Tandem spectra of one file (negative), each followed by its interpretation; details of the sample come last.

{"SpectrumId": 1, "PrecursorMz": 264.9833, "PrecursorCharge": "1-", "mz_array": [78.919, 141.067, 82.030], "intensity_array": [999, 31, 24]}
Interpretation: C7H10BrN2O4-; most likely C7H11BrN2O4 as [M-H]-. No structure assigned. Collision energy 50.
Assigned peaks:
78.919 Br-

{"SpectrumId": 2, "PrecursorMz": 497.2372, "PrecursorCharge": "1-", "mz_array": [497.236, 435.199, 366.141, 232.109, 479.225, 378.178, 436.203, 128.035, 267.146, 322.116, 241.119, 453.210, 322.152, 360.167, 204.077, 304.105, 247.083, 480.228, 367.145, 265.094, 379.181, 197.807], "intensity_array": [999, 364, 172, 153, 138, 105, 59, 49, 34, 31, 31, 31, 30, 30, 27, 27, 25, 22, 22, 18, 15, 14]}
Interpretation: C21H33N6O8-; most likely C21H34N6O8 as [M-H]-. No structure assigned. Likely class: Polypeptides. Collision energy 20.
Assigned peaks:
497.236 C21H33N6O8- precursor
479.225 C21H31N6O7- (H2O lost)
453.210 C19H29N6O7- (C2H4O lost)
435.199 C19H27N6O6- (C2H6O2 lost)
378.178 C17H24N5O5-
366.141 C15H20N5O6-
322.152 C14H20N5O4-
322.116 C13H16N5O5-
304.105 C13H14N5O4-
267.146 C12H19N4O3-
265.094 C11H13N4O4-
241.119 C11H17N2O4-
232.109 C12H14N3O2-
204.077 C10H10N3O2-
128.035 C5H6NO3-

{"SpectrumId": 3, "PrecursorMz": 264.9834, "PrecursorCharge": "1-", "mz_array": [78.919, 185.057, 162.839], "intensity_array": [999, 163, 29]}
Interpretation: C7H10BrN2O4-; most likely C7H11BrN2O4 as [M-H]-. No structure assigned. Collision energy 20.
Assigned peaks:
185.057 C7H9N2O4- (HBr lost)
78.919 Br-

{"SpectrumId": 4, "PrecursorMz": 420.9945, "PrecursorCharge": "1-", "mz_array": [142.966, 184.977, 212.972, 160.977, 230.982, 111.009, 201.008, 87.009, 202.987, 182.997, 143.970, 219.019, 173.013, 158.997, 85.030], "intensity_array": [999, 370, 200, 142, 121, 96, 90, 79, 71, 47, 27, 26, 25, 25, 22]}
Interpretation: Ion C10H15O14P2-; neutral C10H16O14P2, RDBE 4; structure open. Collision energy 50.
Assigned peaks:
230.982 C4H9O7P2-
212.972 C4H7O6P2-
202.987 C3H9O6P2-
201.008 C4H11O5P2-
184.977 C3H7O5P2-
182.997 C4H9O4P2-
160.977 CH7O5P2-
142.966 CH5O4P2-
111.009 C5H3O3-
87.009 C3H3O3-

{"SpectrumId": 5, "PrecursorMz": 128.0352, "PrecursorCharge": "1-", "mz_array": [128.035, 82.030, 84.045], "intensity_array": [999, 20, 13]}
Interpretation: Composition C5H6NO3-; not identified further. Likely class: Carboxylic acids and derivatives. Collision energy 25.
Assigned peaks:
128.035 C5H6NO3- precursor
84.045 C4H6NO- (CO2 lost)
82.030 C4H4NO- (CH2O2 lost)

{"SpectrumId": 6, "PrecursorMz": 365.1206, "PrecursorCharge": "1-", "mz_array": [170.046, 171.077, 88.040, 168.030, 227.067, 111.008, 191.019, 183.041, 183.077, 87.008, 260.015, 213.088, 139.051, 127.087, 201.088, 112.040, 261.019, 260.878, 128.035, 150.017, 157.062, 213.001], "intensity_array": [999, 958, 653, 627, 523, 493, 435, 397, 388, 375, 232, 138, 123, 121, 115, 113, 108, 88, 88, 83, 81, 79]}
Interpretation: C13H21N2O10-; most likely C13H22N2O10 as [M-H]-. No structure assigned. Collision energy 30.
Assigned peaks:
227.067 C9H11N2O5-
213.088 C9H13N2O4-
201.088 C8H13N2O4-
191.019 C6H7O7-
183.077 C8H11N2O3-
183.041 C7H7N2O4-
171.077 C7H11N2O3-
170.046 C7H8NO4-
168.030 C7H6NO4-
157.062 C6H9N2O3-
139.051 C6H7N2O2-
128.035 C5H6NO3-
127.087 C6H11N2O-
112.040 C5H6NO2-
111.008 C5H3O3-
88.040 C3H6NO2-
87.008 C3H3O3-

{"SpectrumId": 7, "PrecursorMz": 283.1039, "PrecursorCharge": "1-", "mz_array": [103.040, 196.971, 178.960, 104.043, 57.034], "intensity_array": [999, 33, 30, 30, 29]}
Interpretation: Composition C10H19O9-; not identified further. Collision energy 25.
Assigned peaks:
103.040 C4H7O3-

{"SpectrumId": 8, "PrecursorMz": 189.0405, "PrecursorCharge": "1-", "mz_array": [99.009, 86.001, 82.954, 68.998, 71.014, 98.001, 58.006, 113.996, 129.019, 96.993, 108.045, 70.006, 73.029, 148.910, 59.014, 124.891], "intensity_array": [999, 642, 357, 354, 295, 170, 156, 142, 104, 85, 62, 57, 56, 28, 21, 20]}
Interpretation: Composition C7H9O6-; not identified further. Collision energy 50.
Assigned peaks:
129.019 C5H5O4- (C2H4O2 lost)
113.996 C4H2O4-•
99.009 C4H3O3- (C3H6O3 lost)
98.001 C4H2O3-•
96.993 C4HO3- (C3H8O3 lost)
73.029 C3H5O2-
71.014 C3H3O2-
68.998 C3HO2-

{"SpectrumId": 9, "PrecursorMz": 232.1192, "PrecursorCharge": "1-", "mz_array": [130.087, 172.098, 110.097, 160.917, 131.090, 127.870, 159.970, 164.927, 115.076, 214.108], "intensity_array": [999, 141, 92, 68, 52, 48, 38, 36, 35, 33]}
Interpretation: Composition C10H18NO5-; not identified further. Likely class: Carboxylic acids and derivatives. Collision energy 20.
Assigned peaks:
172.098 C8H14NO3- (C2H4O2 lost)
130.087 C6H12NO2-
110.097 C7H12N-

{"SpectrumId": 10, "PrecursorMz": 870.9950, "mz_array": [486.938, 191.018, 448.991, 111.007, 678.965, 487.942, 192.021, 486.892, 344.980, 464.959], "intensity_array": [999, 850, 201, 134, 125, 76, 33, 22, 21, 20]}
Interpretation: Not annotated. Collision energy 25.

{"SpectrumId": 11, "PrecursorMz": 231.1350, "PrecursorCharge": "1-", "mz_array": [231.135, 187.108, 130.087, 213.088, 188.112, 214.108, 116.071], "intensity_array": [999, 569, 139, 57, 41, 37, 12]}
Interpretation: C10H19N2O4-; most likely C10H20N2O4 as [M-H]-. No structure assigned. Likely class: Carboxylic acids and derivatives. Collision energy 10.
Possible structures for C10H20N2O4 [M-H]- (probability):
Threonylleucine, CC(C)CC(NC(=O)C(N)C(C)O)C(=O)O: 24%
Thr-Ile, CCC(C)C(NC(=O)C(N)C(C)O)C(=O)O: 13%
not listed: 63%
Assigned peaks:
231.135 C10H19N2O4- precursor
214.108 C10H16NO4- (NH3 lost)
187.108 C8H15N2O3- (C2H4O lost)
130.087 C6H12NO2-

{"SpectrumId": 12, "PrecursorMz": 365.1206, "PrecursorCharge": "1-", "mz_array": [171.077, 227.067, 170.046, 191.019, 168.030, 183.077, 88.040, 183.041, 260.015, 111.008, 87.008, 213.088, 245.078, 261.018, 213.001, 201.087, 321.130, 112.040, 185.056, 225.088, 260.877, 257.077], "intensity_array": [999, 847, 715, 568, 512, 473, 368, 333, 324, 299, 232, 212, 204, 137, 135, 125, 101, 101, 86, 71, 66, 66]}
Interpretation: C13H21N2O10-; most likely C13H22N2O10 as [M-H]-. No structure assigned. Collision energy 25.
Assigned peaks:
321.130 C12H21N2O8- (CO2 lost)
257.077 C10H13N2O6-
245.078 C9H13N2O6-
227.067 C9H11N2O5-
225.088 C10H13N2O4-
213.088 C9H13N2O4-
201.087 C8H13N2O4-
191.019 C6H7O7-
185.056 C7H9N2O4-
183.077 C8H11N2O3-
183.041 C7H7N2O4-
171.077 C7H11N2O3-
170.046 C7H8NO4-
168.030 C7H6NO4-
112.040 C5H6NO2-
111.008 C5H3O3-
88.040 C3H6NO2-
87.008 C3H3O3-

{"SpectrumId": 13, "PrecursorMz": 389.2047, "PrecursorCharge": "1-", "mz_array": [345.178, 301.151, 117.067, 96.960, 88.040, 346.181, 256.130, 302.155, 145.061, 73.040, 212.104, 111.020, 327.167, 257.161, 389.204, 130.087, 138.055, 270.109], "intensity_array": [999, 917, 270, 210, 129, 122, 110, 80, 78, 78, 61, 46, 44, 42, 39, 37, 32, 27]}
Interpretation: C16H29N4O7-; most likely C16H30N4O7 as [M-H]-. No structure assigned. Likely class: Carboxylic acids and derivatives. Collision energy 25.
Assigned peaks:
389.204 C16H29N4O7- precursor
345.178 C14H25N4O6- (C2H4O lost)
327.167 C14H23N4O5- (C2H6O2 lost)
301.151 C12H21N4O5- (C4H8O2 lost)
257.161 C11H21N4O3-
256.130 C11H18N3O4-
212.104 C9H14N3O3-
145.061 C5H9N2O3-
117.067 C4H9N2O2-
111.020 C4H3N2O2-
88.040 C3H6NO2-
73.040 C2H5N2O-

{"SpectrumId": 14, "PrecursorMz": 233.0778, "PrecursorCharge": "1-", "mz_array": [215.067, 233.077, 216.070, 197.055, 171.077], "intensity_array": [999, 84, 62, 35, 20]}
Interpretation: C8H13N2O6-; most likely C8H14N2O6 as [M-H]-. No structure assigned. Collision energy 10.
Possible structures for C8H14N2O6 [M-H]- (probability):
H-glu-ser-oh, NC(CCC(=O)O)C(=O)NC(CO)C(=O)O: 22%
N-[(2s)-2-Amino-2-Carboxyethyl]-Glutamic Acid, NC(CNC(CCC(=O)O)C(=O)O)C(=O)O: 21%
Tabtoxin biosynthesis intermediate 3, NC(CCC(C(=O)O)C(N)C(=O)O)C(=O)O: 11%
not listed: 46%
Assigned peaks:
233.077 C8H13N2O6- precursor
215.067 C8H11N2O5- (H2O lost)

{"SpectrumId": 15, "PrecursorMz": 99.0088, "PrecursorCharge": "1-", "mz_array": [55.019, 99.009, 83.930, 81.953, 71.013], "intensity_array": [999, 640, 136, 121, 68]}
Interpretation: C4H3O3-; most likely C4H4O3 as [M-H]-. No structure assigned. Collision energy 30.
Possible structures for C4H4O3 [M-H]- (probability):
Succinic anhydride, O=C1CCC(=O)O1: 30%
not listed: 70%
Assigned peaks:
99.009 C4H3O3- precursor
71.013 C3H3O2- (CO lost)
55.019 C3H3O- (CO2 lost)

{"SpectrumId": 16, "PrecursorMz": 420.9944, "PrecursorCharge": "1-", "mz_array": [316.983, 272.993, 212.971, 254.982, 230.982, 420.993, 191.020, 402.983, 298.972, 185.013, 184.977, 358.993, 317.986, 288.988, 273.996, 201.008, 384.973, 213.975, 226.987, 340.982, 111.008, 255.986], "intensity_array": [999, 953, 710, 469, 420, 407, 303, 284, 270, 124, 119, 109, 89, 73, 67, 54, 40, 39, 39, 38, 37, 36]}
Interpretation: Best formula C10H16O14P2 as [M-H]-; not identified further. Collision energy 20.
Assigned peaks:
420.993 C10H15O14P2- precursor
402.983 C10H13O13P2- (H2O lost)
358.993 C9H13O11P2- (CH2O3 lost)
316.983 C7H11O10P2-
298.972 C7H9O9P2-
288.988 C6H11O9P2-
272.993 C6H11O8P2-
254.982 C6H9O7P2-
230.982 C4H9O7P2-
212.971 C4H7O6P2-
201.008 C4H11O5P2-
191.020 C6H7O7-
185.013 C4H11O4P2-
184.977 C3H7O5P2-

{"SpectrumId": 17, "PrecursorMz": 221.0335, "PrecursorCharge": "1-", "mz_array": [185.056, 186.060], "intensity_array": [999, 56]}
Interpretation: Composition C7H10ClN2O4-; not identified further. Collision energy 10.
Assigned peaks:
185.056 C7H9N2O4- (HCl lost)

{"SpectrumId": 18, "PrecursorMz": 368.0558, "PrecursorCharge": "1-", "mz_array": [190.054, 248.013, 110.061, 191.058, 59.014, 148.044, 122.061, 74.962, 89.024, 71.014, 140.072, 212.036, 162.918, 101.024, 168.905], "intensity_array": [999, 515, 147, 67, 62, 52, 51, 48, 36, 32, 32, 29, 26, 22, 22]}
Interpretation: Formula C14H15N3O7S ([M-H]-), rings plus double bonds: 9. No structure assigned. Collision energy 30.
Assigned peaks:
248.013 C10H6N3O3S-
122.061 C7H8NO-
110.061 C6H8NO-
59.014 C2H3O2-

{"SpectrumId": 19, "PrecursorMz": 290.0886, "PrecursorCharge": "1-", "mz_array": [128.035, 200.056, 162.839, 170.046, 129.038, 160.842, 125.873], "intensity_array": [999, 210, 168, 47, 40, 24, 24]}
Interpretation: C11H16NO8-; most likely C11H17NO8 as [M-H]-. No structure assigned. Likely class: Carboxylic acids and derivatives. Collision energy 30.
Possible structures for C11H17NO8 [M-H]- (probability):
O=C(O)C1CCC(=O)N1CC1(O)OCC(O)C(O)C1O: 21%
N-Fructosyl pyroglutamate, O=C(O)C1CCC(=O)N1CC1(O)OC(CO)C(O)C1O: 15%
O=C(CN1C(=O)CCC1C(=O)O)C(O)C(O)C(O)CO: 9%
O=CC(O)C(O)C(O)C(O)COC(=O)C1CCC(=O)N1: 3%
not listed: 52%
Assigned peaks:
200.056 C8H10NO5- (C3H6O3 lost)
170.046 C7H8NO4-
128.035 C5H6NO3-

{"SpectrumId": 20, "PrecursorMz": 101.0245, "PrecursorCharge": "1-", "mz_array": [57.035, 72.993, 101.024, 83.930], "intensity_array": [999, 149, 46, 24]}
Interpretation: Composition C4H5O3-; not identified further. Collision energy 25.
Assigned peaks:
101.024 C4H5O3- precursor
72.993 C2HO3- (C2H4 lost)
57.035 C3H5O- (CO2 lost)

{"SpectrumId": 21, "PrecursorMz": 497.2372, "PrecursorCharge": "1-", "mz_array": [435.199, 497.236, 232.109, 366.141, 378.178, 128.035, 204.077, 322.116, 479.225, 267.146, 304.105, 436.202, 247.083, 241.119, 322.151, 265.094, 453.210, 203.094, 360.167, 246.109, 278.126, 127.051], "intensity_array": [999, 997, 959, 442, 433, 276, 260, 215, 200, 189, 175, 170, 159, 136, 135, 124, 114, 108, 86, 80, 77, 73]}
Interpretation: C21H33N6O8-; most likely C21H34N6O8 as [M-H]-. No structure assigned. Likely class: Polypeptides. Collision energy 25.
Assigned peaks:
497.236 C21H33N6O8- precursor
479.225 C21H31N6O7- (H2O lost)
453.210 C19H29N6O7- (C2H4O lost)
435.199 C19H27N6O6- (C2H6O2 lost)
378.178 C17H24N5O5-
366.141 C15H20N5O6-
322.116 C13H16N5O5-
304.105 C13H14N5O4-
278.126 C12H16N5O3-
267.146 C12H19N4O3-
265.094 C11H13N4O4-
246.109 C9H16N3O5-
241.119 C11H17N2O4-
232.109 C12H14N3O2-
204.077 C10H10N3O2-
203.094 C10H11N4O-
128.035 C5H6NO3-
127.051 C5H7N2O2-

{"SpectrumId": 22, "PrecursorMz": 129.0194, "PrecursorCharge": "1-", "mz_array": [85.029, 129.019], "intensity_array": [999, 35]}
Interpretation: C5H5O4-; most likely C5H6O4 as [M-H]-. No structure assigned. Collision energy 25.
Possible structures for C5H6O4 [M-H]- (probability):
Citraconic acid, CC(=CC(=O)O)C(=O)O: 16%
Itaconic acid, C=C(CC(=O)O)C(=O)O: 9%
not listed: 75%
Assigned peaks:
129.019 C5H5O4- precursor
85.029 C4H5O2- (CO2 lost)

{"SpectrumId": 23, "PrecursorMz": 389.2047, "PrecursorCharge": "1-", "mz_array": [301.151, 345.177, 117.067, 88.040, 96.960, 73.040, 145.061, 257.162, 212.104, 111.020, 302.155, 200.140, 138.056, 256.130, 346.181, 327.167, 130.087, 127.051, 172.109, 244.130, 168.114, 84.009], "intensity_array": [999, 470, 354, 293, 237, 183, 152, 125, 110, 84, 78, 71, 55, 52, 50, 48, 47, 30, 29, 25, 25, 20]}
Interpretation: C16H29N4O7-; most likely C16H30N4O7 as [M-H]-. No structure assigned. Collision energy 30.
Assigned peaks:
345.177 C14H25N4O6- (C2H4O lost)
327.167 C14H23N4O5- (C2H6O2 lost)
301.151 C12H21N4O5- (C4H8O2 lost)
257.162 C11H21N4O3-
256.130 C11H18N3O4-
212.104 C9H14N3O3-
200.140 C9H18N3O2-
145.061 C5H9N2O3-
138.056 C7H8NO2-
130.087 C6H12NO2-
117.067 C4H9N2O2-
111.020 C4H3N2O2-
88.040 C3H6NO2-
73.040 C2H5N2O-

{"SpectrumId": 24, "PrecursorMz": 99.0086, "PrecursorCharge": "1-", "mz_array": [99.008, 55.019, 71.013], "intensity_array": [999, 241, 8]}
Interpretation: C4H3O3-; most likely C4H4O3 as [M-H]-. No structure assigned. Collision energy 10.
Possible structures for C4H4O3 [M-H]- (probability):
Succinic anhydride, O=C1CCC(=O)O1: 46%
2-hydroxybuta-2,3-dienoic acid, C=C=C(O)C(=O)O: 5%
not listed: 49%
Assigned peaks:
99.008 C4H3O3- precursor
55.019 C3H3O- (CO2 lost)

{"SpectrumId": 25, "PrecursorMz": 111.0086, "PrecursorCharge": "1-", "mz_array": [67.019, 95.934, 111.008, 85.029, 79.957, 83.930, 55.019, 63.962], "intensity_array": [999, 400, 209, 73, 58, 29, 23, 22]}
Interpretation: C5H3O3-; most likely C5H4O3 as [M-H]-. No structure assigned. Collision energy 50.
Possible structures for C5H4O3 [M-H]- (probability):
Citraconic anhydride, CC1=CC(=O)OC1=O: 14%
2-Furoic acid, O=C(O)c1ccco1: 3%
4-hydroxy-5-methylidenefuran-2-one, C=C1OC(=O)C=C1O: 3%
not listed: 80%
Assigned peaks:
111.008 C5H3O3- precursor
67.019 C4H3O- (CO2 lost)

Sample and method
Species named by the depositors: Homo sapiens
Dataset: Recurrent unidentified spectra of human plasma (consensus spectra)
